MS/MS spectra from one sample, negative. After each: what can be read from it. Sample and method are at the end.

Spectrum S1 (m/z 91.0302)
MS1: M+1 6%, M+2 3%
{"productMz": [40.0193, 50.0037, 64.0067, 64.0194, 91.0303], "abundance": [9, 28, 6, 13, 100], "ann": ["", "C3N- (loss of C2H3N)", "C3N2-•", "C4H2N- (loss of HCN)", "precursor"]}
Ion formula C5H3N2-; adduct and structure open. Retention time: 3 s. Energy setting: 77.

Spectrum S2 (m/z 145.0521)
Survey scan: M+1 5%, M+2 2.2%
{"productMz": [65.0146, 77.0149, 118.0413, 145.0522], "abundance": [6, 7, 100, 46], "ann": ["C3HN2- (loss of C4H4N2)", "C4HN2- (loss of C3H4N2)", "C6H4N3- (loss of HCN)", "precursor"]}
C7H5N4-; most likely C7H6N4 as [M-H]-. No structure assigned. Retention time: 3 s. Energy setting: 77.

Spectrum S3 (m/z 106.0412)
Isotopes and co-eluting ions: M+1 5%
{"productMz": [41.0146, 64.0194, 65.0147, 106.0413], "abundance": [25, 5, 6, 100], "ann": ["", "C4H2N- (loss of CH2N2)", "C3HN2- (loss of C2H3N)", "precursor"]}
Ion formula C5H4N3-; adduct and structure open. Retention time: 5 s. Energy setting: 77.

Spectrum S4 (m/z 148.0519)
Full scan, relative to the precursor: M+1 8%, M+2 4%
{"productMz": [64.0072, 65.0147, 103.9570, 106.0415, 148.0522], "abundance": [44, 94, 38, 64, 100], "ann": ["C3N2-•", "C3HN2- (loss of C4H5NO)", "", "C5H4N3- (loss of C2H2O)", "precursor"]}
C7H6N3O-; most likely C7H7N3O as [M-H]-. No structure assigned. Retention time: 5 s. Energy setting: 77.
Possible structures for C7H7N3O [M-H]- (probability): 0.08 7-methyl-8H-imidazo[1,2-a]pyrimidin-5-one, Cc1cc(=O)n2ccnc2[nH]1; 0.05 1-(2-oxopropyl)pyrazole-4-carbonitrile, CC(=O)Cn1cc(C#N)cn1; 0.03 5-methyl-1H-pyrazolo[1,5-a]pyrimidin-7-one, Cc1cc(=O)n2[nH]ccc2n1; 0.84 something else

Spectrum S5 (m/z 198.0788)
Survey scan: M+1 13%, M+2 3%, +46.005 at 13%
{"productMz": [65.0144, 107.0367, 140.9535, 157.0514, 171.0680, 179.9842, 198.0786], "abundance": [34, 29, 28, 27, 100, 38, 64], "ann": ["C3HN2- (loss of C7H7N3)", "C4H3N4- (loss of C6H5N)", "", "C8H5N4- (loss of C2H3N)", "C9H7N4- (loss of HCN)", "", "precursor"]}
C10H8N5-; most likely C10H9N5 as [M-H]-. No structure assigned. Retention time: 6 s. Energy setting: 77.

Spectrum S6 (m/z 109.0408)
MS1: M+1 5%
{"productMz": [40.0194, 41.9987, 50.0037, 58.0299, 65.0146, 67.0303, 82.0300, 109.0409], "abundance": [9, 12, 16, 14, 6, 100, 23, 69], "ann": ["C2H2N- (loss of C3H3NO)", "CNO- (loss of C4H5N)", "C3N- (loss of C2H5NO)", "", "C3HN2- (loss of C2H4O)", "C3H3N2- (loss of C2H2O)", "C4H4NO- (loss of HCN)", "precursor"]}
C5H5N2O-; most likely C5H6N2O as [M-H]-. No structure assigned. Retention time: 6 s. Energy setting: 77.
Possible structures for C5H6N2O [M-H]- (probability): 0.31 N-[(Z)-2-cyanoethenyl]acetamide, CC(=O)NC=CC#N; 0.08 N-(1-cyanoethenyl)acetamide, C=C(C#N)NC(C)=O; 0.61 something else

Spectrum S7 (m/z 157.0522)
{"productMz": [59.0139, 65.0146, 66.0099, 89.0149, 91.0304, 115.0307, 116.0254, 130.0413, 157.0522], "abundance": [24, 32, 8, 10, 10, 17, 7, 71, 100], "ann": ["", "C3HN2- (loss of C5H4N2)", "", "", "C5H3N2- (loss of C3H2N2)", "", "", "C7H4N3- (loss of HCN)", "precursor"]}
C8H5N4-; most likely C8H6N4 as [M-H]-. No structure assigned. Retention time: 8 s. Energy setting: 77.
Possible structures for C8H6N4 [M-H]- (probability): 0.05 [3-(cyanoamino)phenyl]cyanamide, N#CNc1cccc(NC#N)c1; 0.05 [2-(cyanoamino)phenyl]cyanamide, N#CNc1ccccc1NC#N; 0.05 quinoxaline-2,3-diimine, N=C1N=c2ccccc2=NC1=N; 0.04 [4-(cyanoamino)phenyl]cyanamide, N#CNc1ccc(NC#N)cc1; 0.81 something else

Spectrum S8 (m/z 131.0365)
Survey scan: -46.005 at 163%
{"productMz": [44.0460, 64.0067, 65.0146, 89.0147, 90.0098, 104.0255, 131.0362], "abundance": [3, 6, 56, 44, 16, 8, 100], "ann": ["", "C3N2-•", "C3HN2- (loss of C3H2N2)", "", "C4N3- (loss of C2H3N)", "", "precursor"]}
Ion formula C6H3N4-; adduct and structure open. Likely class: Organonitrogen compounds. Retention time: 8 s. Energy setting: 77.

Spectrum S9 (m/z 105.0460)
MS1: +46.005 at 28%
{"productMz": [40.0194, 41.0145, 64.0195, 105.0461], "abundance": [7, 4, 18, 100], "ann": ["C2H2N- (loss of C4H3N)", "", "C4H2N- (loss of C2H3N)", "precursor"]}
Ion formula C6H5N2-; adduct and structure open. Retention time: 9 s. Energy setting: 77.

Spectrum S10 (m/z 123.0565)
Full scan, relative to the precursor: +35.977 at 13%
{"productMz": [41.0146, 41.9987, 58.0299, 64.0195, 65.0146, 81.0459, 82.0302, 123.0568], "abundance": [16, 21, 30, 13, 10, 100, 31, 59], "ann": ["", "CNO- (loss of C5H7N)", "C2H4NO- (loss of C4H3N)", "C4H2N- (loss of C2H5NO)", "C3HN2- (loss of C3H6O)", "C4H5N2- (loss of C2H2O)", "C4H4NO- (loss of C2H3N)", "precursor"]}
C6H7N2O-; most likely C6H8N2O as [M-H]-. No structure assigned. Retention time: 9 s. Energy setting: 77.
Possible structures for C6H8N2O [M-H]- (probability): 0.17 2-methyl-4-methylidene-1H-pyrimidin-6-one, C=C1CC(=O)NC(C)=N1; 0.17 N-[(E)-1-cyanoprop-1-en-2-yl]acetamide, CC(=O)NC(C)=CC#N; 0.17 N-(2H-pyrrol-5-yl)acetamide, CC(=O)NC1=NCC=C1; 0.49 something else

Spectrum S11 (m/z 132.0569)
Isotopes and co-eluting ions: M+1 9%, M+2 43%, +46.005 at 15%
{"productMz": [40.0193, 50.0037, 65.0146, 67.0303, 77.0148, 81.0460, 90.0353, 91.0303, 105.0461, 132.0570], "abundance": [9, 10, 19, 32, 4, 10, 3, 57, 20, 100], "ann": ["C2H2N- (loss of C5H4N2)", "C3N- (loss of C4H6N2)", "C3HN2- (loss of C4H5N)", "C3H3N2- (loss of C4H3N)", "C4HN2- (loss of C3H5N)", "", "C6H4N- (loss of CH2N2)", "C5H3N2- (loss of C2H3N)", "C6H5N2- (loss of HCN)", "precursor"]}
Ion formula C7H6N3-; adduct and structure open. Retention time: 11 s. Energy setting: 77.

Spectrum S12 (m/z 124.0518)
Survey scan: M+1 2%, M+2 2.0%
{"productMz": [41.0146, 41.9987, 63.9853, 65.0146, 66.0101, 81.0460, 82.0300, 82.0412, 109.9330, 124.0515], "abundance": [100, 13, 5, 15, 14, 6, 39, 80, 5, 63], "ann": ["", "CNO- (loss of C4H6N2)", "", "C3HN2- (loss of C2H5NO)", "", "C4H5N2- (loss of HNCO)", "C4H4NO- (loss of CH2N2)", "C3H4N3- (loss of C2H2O)", "", "precursor"]}
Ion formula C5H6N3O-; adduct and structure open. Retention time: 18 s. Energy setting: 77.

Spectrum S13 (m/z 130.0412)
{"productMz": [41.0147, 64.0068, 65.0147, 88.0194, 89.0147, 103.0304, 130.0413], "abundance": [6, 6, 41, 10, 12, 10, 100], "ann": ["", "C3N2-•", "C3HN2- (loss of C4H3N)", "", "", "", "precursor"]}
Ion formula C7H4N3-; adduct and structure open. Retention time: 19 s. Energy setting: 77.

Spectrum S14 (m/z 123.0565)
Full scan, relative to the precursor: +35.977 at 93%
{"productMz": [40.0194, 41.0146, 41.9986, 58.0302, 64.0194, 81.0461, 82.0301, 123.0569], "abundance": [18, 25, 22, 21, 18, 100, 39, 73], "ann": ["C2H2N- (loss of C4H5NO)", "", "CNO- (loss of C5H7N)", "C2H4NO- (loss of C4H3N)", "C4H2N- (loss of C2H5NO)", "C4H5N2- (loss of C2H2O)", "C4H4NO- (loss of C2H3N)", "precursor"]}
C6H7N2O-; most likely C6H8N2O as [M-H]-. No structure assigned. Retention time: 29 s. Energy setting: 77.
Possible structures for C6H8N2O [M-H]- (probability): 0.17 2-methyl-4-methylidene-1H-pyrimidin-6-one, C=C1CC(=O)NC(C)=N1; 0.17 N-[(E)-1-cyanoprop-1-en-2-yl]acetamide, CC(=O)NC(C)=CC#N; 0.17 N-(2H-pyrrol-5-yl)acetamide, CC(=O)NC1=NCC=C1; 0.49 something else

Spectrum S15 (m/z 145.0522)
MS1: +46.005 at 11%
{"productMz": [50.0038, 65.0150, 77.0148, 105.0339, 118.0413, 145.0522], "abundance": [6, 11, 12, 6, 100, 29], "ann": ["C3N- (loss of C4H5N3)", "C3HN2- (loss of C4H4N2)", "C4HN2- (loss of C3H4N2)", "", "C6H4N3- (loss of HCN)", "precursor"]}
C7H5N4-; most likely C7H6N4 as [M-H]-. No structure assigned. Retention time: 30 s. Energy setting: 77.

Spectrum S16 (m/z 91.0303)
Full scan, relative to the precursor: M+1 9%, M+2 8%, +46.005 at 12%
{"productMz": [40.0193, 50.0037, 64.0067, 64.0194, 87.0321, 91.0303], "abundance": [11, 42, 8, 17, 3, 100], "ann": ["", "C3N- (loss of C2H3N)", "C3N2-•", "C4H2N- (loss of HCN)", "", "precursor"]}
Ion formula C5H3N2-; adduct and structure open. Retention time: 32 s. Energy setting: 77.

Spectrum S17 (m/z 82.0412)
{"productMz": [40.0194, 41.0146, 66.0100, 82.0411], "abundance": [39, 100, 15, 67], "ann": ["C2H2N- (loss of CH2N2)", "", "", "precursor"]}
Ion formula C3H4N3-; adduct and structure open. Retention time: 33 s. Energy setting: 77.

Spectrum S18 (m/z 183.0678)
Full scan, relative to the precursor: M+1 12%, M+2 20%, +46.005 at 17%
{"productMz": [131.9075, 139.9077, 143.0494, 156.0575], "abundance": [45, 42, 100, 81], "ann": ["", "", "C8H5N3-•", "C9H6N3- (loss of HCN)"]}
C10H7N4-; most likely C10H8N4 as [M-H]-. No structure assigned. Retention time: 34 s. Energy setting: 77.
Possible structures for C10H8N4 [M-H]- (probability): 0.13 Glu-P-2, Nc1ccc2nc3ccccn3c2n1; 0.04 2-pyridazin-3-yl-2-(1H-pyrrol-2-yl)acetonitrile, N#CC(c1cccnn1)c1ccc[nH]1; 0.83 something else

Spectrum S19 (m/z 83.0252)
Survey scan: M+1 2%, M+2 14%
{"productMz": [40.0068, 40.0193, 41.0146, 41.9986, 65.0146, 68.0018, 83.0252], "abundance": [3, 5, 24, 12, 2, 4, 100], "ann": ["", "C2H2N- (loss of HNCO)", "", "CNO- (loss of C2H3N)", "C3HN2- (loss of H2O)", "C2N2O-•", "precursor"]}
C3H3N2O-; most likely C3H4N2O as [M-H]-. No structure assigned. Retention time: 35 s. Energy setting: 77.
Possible structures for C3H4N2O [M-H]- (probability): 0.25 N-cyanoacetamide, CC(=O)NC#N; 0.75 something else

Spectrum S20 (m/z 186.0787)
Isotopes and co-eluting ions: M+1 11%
{"productMz": [65.0148, 86.8947, 120.0577, 121.0520, 125.0975, 132.0573, 144.0572, 159.0686, 176.0049, 186.0791], "abundance": [33, 11, 17, 100, 16, 21, 33, 49, 13, 57], "ann": ["C3HN2- (loss of C6H7N3)", "", "C6H6N3- (loss of C3H2N2)", "C5H5N4- (loss of C4H3N)", "", "C7H6N3- (loss of C2H2N2)", "C8H6N3- (loss of CH2N2)", "C8H7N4- (loss of HCN)", "", "precursor"]}
C9H8N5-; most likely C9H9N5 as [M-H]-. No structure assigned. Retention time: 35 s. Energy setting: 77.

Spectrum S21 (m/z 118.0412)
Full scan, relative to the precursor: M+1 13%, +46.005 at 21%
{"productMz": [50.0037, 64.0194, 65.0147, 77.0147, 91.0304, 100.9261, 118.0414], "abundance": [41, 83, 52, 31, 68, 34, 100], "ann": ["C3N- (loss of C3H4N2)", "C4H2N- (loss of C2H2N2)", "C3HN2- (loss of C3H3N)", "C4HN2- (loss of C2H3N)", "C5H3N2- (loss of HCN)", "", "precursor"]}
Ion formula C6H4N3-; adduct and structure open. Retention time: 38 s. Energy setting: 77.

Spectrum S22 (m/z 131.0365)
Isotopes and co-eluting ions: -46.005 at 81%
{"productMz": [40.9866, 64.0069, 65.0146, 85.0662, 89.0149, 90.0101, 104.0259, 131.0363], "abundance": [4, 9, 45, 5, 44, 17, 7, 100], "ann": ["", "C3N2-•", "C3HN2- (loss of C3H2N2)", "", "", "C4N3- (loss of C2H3N)", "", "precursor"]}
Ion formula C6H3N4-; adduct and structure open. Likely class: Organonitrogen compounds. Retention time: 40 s. Energy setting: 77.

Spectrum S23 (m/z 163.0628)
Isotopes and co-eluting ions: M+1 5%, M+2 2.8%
{"productMz": [41.0146, 64.9775, 82.0413, 88.0703, 120.0569, 121.0425, 121.0523, 134.9960, 136.0523, 163.0637], "abundance": [22, 20, 49, 19, 22, 25, 100, 20, 43, 49], "ann": ["", "", "C3H4N3- (loss of C4H3NO)", "", "C6H6N3- (loss of HNCO)", "", "C5H5N4- (loss of C2H2O)", "", "C6H6N3O- (loss of HCN)", "precursor"]}
C7H7N4O-; most likely C7H8N4O as [M-H]-. No structure assigned. Retention time: 40 s. Energy setting: 77.
Possible structures for C7H8N4O [M-H]- (probability): 0.10 2,5-dimethyl-1H-[1,2,4]triazolo[1,5-a]pyrimidin-7-one, Cc1cc(=O)n2[nH]c(C)nc2n1; 0.04 2-amino-5-methyl-6H-pyrazolo[1,5-a]pyrimidin-7-one, CC1=Nc2cc(N)nn2C(=O)C1; 0.86 something else

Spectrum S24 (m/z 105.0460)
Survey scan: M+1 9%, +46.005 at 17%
{"productMz": [40.0192, 41.0145, 59.0287, 64.0194, 82.0730, 105.0460], "abundance": [8, 4, 3, 13, 4, 100], "ann": ["C2H2N- (loss of C4H3N)", "", "", "C4H2N- (loss of C2H3N)", "", "precursor"]}
Ion formula C6H5N2-; adduct and structure open. Retention time: 40 s. Energy setting: 77.

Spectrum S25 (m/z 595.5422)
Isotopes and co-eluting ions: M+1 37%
{"productMz": [254.2494, 297.2914, 535.5211], "abundance": [12, 75, 100], "ann": ["C16H32NO-", "C18H37N2O-", "C34H67N2O2- (loss of C2H4O2)"]}
Ion formula C36H71N2O4-; adduct and structure open. Likely class: Fatty Acyls. Retention time: 41 s. Energy setting: 77.

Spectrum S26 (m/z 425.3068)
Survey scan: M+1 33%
{"productMz": [207.1397, 353.2129, 368.2365], "abundance": [6, 7, 100], "ann": ["C13H19O2-", "C23H29O3- (loss of C5H12)", "C24H32O3-•"]}
C28H41O3-; most likely C28H42O3 as [M-H]-. No structure assigned. Retention time: 41 s. Energy setting: 77.
Possible structures for C28H42O3 [M-H]- (probability): 0.11 CC(C)(C)c1cc(O)cc(C(C)(C)C)c1Oc1c(C(C)(C)C)cc(O)cc1C(C)(C)C; 0.08 CC(C)(C)c1cc(Oc2cc(C(C)(C)C)c(O)c(C(C)(C)C)c2)cc(C(C)(C)C)c1O; 0.04 CC(C)(C)c1cc(Oc2cc(C(C)(C)C)c(O)cc2C(C)(C)C)c(C(C)(C)C)cc1O; 0.04 3,5-dibutyl-4-(2,6-dibutyl-4-hydroxyphenoxy)phenol, CCCCc1cc(O)cc(CCCC)c1Oc1c(CCCC)cc(O)cc1CCCC; 0.73 something else

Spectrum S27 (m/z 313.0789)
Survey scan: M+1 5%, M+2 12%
{"productMz": [59.9674, 74.9910, 91.0222, 93.0016], "abundance": [32, 52, 100, 6], "ann": ["", "C2H3OS-", "C3H7OS-", "C2H5O2S-"]}
Formula C11H22O6S2 ([M-H]-), rings plus double bonds: 1. No structure assigned. Retention time: 41 s. Energy setting: 77.

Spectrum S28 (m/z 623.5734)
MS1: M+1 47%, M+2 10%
{"productMz": [226.1814, 254.2503, 282.2810, 297.2911, 325.3225, 438.2758, 563.5518], "abundance": [6, 5, 7, 48, 46, 4, 100], "ann": ["C13H24NO2-", "", "C18H36NO-", "C18H37N2O-", "C20H41N2O-", "", "C36H71N2O2- (loss of C2H4O2)"]}
Ion formula C38H75N2O4-; adduct and structure open. Retention time: 41 s. Energy setting: 77.

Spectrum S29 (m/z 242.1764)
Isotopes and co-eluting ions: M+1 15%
{"productMz": [181.1601, 224.1657, 225.1500, 242.1764], "abundance": [45, 12, 87, 100], "ann": ["C12H21O- (loss of CH3NO2)", "C13H22NO2- (loss of H2O)", "C13H21O3- (loss of NH3)", "precursor"]}
C13H24NO3-; most likely C13H25NO3 as [M-H]-. No structure assigned. Likely class: Fatty Acyls. Retention time: 42 s. Energy setting: 77.
Possible structures for C13H25NO3 [M-H]- (probability): 0.17 13-amino-13-oxotridecanoic acid, NC(=O)CCCCCCCCCCCC(=O)O (in silico); 0.83 something else

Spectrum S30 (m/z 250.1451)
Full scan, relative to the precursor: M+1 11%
{"productMz": [121.0802, 218.1182, 220.1475, 222.1769, 234.1136, 235.1216, 250.1452], "abundance": [1, 1, 1, 2, 1, 3, 100], "ann": ["", "C13H16NO2- (loss of CH4O)", "", "", "C13H16NO3- (loss of CH4)", "C13H17NO3-•", "precursor"]}
Ion formula C14H20NO3-; adduct and structure open. Retention time: 44 s. Energy setting: 77.

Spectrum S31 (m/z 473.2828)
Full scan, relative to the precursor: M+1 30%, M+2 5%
{"productMz": [59.0140, 62.9643, 78.9592, 79.9574, 173.0975, 205.1600, 267.1153, 457.2515, 458.2593, 473.2832], "abundance": [1, 2, 4, 1, 2, 14, 1, 6, 2, 100], "ann": ["", "", "O3P-", "", "C12H13O-", "C14H21O-", "C14H20O3P-", "C27H38O4P- (loss of CH4)", "C27H39O4P-•", "precursor"]}
C28H42O4P-; most likely C28H43O4P as [M-H]-. No structure assigned. Retention time: 44 s. Energy setting: 77.
Possible structures for C28H43O4P [M-H]- (probability): 0.46 bis(2,4-ditert-butylphenyl) hydrogen phosphate, CC(C)(C)c1ccc(OP(=O)(O)Oc2ccc(C(C)(C)C)cc2C(C)(C)C)c(C(C)(C)C)c1; 0.09 bis(3,5-ditert-butyl-4-hydroxyphenyl)phosphinic acid, CC(C)(C)c1cc(P(=O)(O)c2cc(C(C)(C)C)c(O)c(C(C)(C)C)c2)cc(C(C)(C)C)c1O; 0.06 CC(C)(C)CC(C)(C)c1ccc(OP(=O)(O)Oc2ccc(C(C)(C)CC(C)(C)C)cc2)cc1; 0.03 bis(3,5-ditert-butylphenyl) hydrogen phosphate, CC(C)(C)c1cc(OP(=O)(O)Oc2cc(C(C)(C)C)cc(C(C)(C)C)c2)cc(C(C)(C)C)c1; 0.36 something else

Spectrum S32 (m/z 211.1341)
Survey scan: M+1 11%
{"productMz": [109.0661, 111.0817, 139.0404, 154.0638, 167.1444, 211.1343], "abundance": [27, 24, 7, 64, 100, 21], "ann": ["C7H9O- (loss of C5H10O2)", "C7H11O- (loss of C5H8O2)", "C7H7O3- (loss of C5H12)", "C8H10O3-•", "C11H19O- (loss of CO2)", "precursor"]}
C12H19O3-; most likely C12H20O3 as [M-H]-. No structure assigned. Retention time: 44 s. Energy setting: 77.
Possible structures for C12H20O3 [M-H]- (probability): 0.06 2-tert-butyl-5,5-dimethyl-4-oxohex-2-enoic acid, CC(C)(C)C(=O)C=C(C(=O)O)C(C)(C)C; 0.06 3,3-bis(2-methylpropyl)oxolane-2,5-dione, CC(C)CC1(CC(C)C)CC(=O)OC1=O; 0.06 3,5-ditert-butyl-5-hydroxyfuran-2-one, CC(C)(C)C1=CC(O)(C(C)(C)C)OC1=O; 0.03 3,4-ditert-butyloxolane-2,5-dione, CC(C)(C)C1C(=O)OC(=O)C1C(C)(C)C; 0.79 something else

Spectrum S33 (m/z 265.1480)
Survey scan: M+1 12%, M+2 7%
{"productMz": [79.9575, 95.9524, 96.9602, 265.1482], "abundance": [30, 6, 100, 95], "ann": ["", "", "HO4S- (loss of C12H24)", "precursor"]}
[M-H]- of C12H26O4S: Dodecyl sulfate, CCCCCCCCCCCCOS(=O)(=O)O, or an isomer much like it. Likely class: Organic sulfuric acids and derivatives. Retention time: 45 s. Energy setting: 77.
Possible structures for C12H26O4S [M-H]- (probability): 0.91 Dodecyl sulfate, CCCCCCCCCCCCOS(=O)(=O)O; 0.09 something else

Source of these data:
Acquired on: Thermo Orbitrap Exploris 240
Run type: pooled QC
Run details: material: Bacterial cells
Dataset: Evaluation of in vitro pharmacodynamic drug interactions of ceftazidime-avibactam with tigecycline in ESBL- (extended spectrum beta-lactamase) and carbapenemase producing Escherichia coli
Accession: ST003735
